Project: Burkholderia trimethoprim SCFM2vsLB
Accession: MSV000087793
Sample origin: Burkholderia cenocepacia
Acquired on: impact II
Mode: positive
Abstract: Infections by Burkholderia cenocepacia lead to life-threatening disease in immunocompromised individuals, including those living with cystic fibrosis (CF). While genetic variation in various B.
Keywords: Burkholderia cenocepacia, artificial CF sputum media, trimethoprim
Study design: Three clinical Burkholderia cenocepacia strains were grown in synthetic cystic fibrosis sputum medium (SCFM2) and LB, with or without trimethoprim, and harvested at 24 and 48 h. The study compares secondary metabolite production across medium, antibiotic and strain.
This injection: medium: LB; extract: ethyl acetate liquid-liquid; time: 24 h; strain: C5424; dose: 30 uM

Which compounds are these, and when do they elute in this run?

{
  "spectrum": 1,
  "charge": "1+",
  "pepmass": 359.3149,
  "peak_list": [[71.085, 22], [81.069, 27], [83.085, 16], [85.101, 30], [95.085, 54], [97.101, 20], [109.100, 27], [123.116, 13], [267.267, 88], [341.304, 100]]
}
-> C21H42O4, [M+H]+: MG 18:0 or an isomer (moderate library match). Branching and the place of the chain on the backbone are not determined. Compound class: monoacylglycerol. Elutes at 16.3 min.
Peaks: m/z 71.085 C5H11+ | m/z 81.069 C6H9+ | m/z 83.085 C6H11+ | m/z 85.101 C6H13+ | m/z 95.085 C7H11+ | m/z 97.101 C7H13+ | m/z 109.100 C8H13+ | m/z 123.116 C9H15+ | m/z 267.267 C18H35O+ (C3H8O3 lost) | m/z 341.304 C21H41O3+ (H2O lost)

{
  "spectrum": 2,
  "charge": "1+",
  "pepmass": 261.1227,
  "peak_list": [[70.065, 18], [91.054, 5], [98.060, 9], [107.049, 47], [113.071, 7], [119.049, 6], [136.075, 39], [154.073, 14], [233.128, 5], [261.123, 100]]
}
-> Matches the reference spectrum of cyclo(tyrosyl-prolyl). Formula C14H16N2O3, ion [M+H]+, structure O=C1NC(Cc2ccc(O)cc2)C(=O)N2CCCC12. Belongs to Organic acids and derivatives > Carboxylic acids and derivatives. Elutes at 1.3 min.
Peaks: m/z 70.065 C4H8N+ pyrrolinium (proline/pyrrolidine immonium) | m/z 91.054 C7H7+ benzyl/tropylium | m/z 98.060 C5H8NO+ (C9H9NO2 lost) | m/z 107.049 C7H7O+ hydroxybenzyl | m/z 113.071 C5H9N2O+ (C9H8O2 lost) | m/z 119.049 C8H7O+ (C6H10N2O2 lost) | m/z 136.075 C8H10NO+ tyrosine immonium | m/z 233.128 C13H17N2O2+ (CO lost) | m/z 261.123 precursor

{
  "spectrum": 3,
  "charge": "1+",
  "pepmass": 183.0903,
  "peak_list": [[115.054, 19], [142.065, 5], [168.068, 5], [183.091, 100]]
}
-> Harman, Cc1nccc2c1[nH]c1ccccc12; C12H10N2, [M+H]+. No standard was run. Likely class: Harmala alkaloids. Elutes at 3.9 min.
Peaks: m/z 115.054 C9H7+ (C3H4N2 lost) | m/z 142.065 C10H8N+ (C2H3N lost) | m/z 183.091 precursor
Ranked candidates for C12H10N2 [M+H]+: Harman, Cc1nccc2c1[nH]c1ccccc12: 92% | none of these: 8%

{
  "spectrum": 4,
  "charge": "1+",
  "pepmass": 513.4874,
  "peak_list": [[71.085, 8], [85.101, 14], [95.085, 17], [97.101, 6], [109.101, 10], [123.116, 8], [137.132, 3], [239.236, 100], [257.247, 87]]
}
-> Composition C32H65O4+; not identified further. Elutes at 15.8 min.
Peaks: m/z 71.085 C5H11+ | m/z 85.101 C6H13+ | m/z 95.085 C7H11+ | m/z 97.101 C7H13+ | m/z 109.101 C8H13+ | m/z 123.116 C9H15+ | m/z 239.236 C16H31O+ | m/z 257.247 C16H33O2+

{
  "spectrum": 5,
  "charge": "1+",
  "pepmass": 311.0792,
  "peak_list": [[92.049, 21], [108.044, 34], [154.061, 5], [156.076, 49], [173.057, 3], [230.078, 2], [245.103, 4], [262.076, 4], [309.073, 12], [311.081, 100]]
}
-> Tentative: Sulfadimethoxine (C12H14N4O4S, [M+H]+), COc1cc(NS(=O)(=O)c2ccc(N)cc2)nc(OC)n1, or a close isomer. (Benzene and substituted derivatives). Elutes at 6.1 min.
Peaks: m/z 92.049 C6H6N+ | m/z 108.044 C6H6NO+ | m/z 154.061 C6H8N3O2+ (C6H7NO2S lost) | m/z 156.076 C6H10N3O2+ (C6H5NO2S lost) | m/z 245.103 C12H13N4O2+ (H2O2S lost) | m/z 311.081 precursor
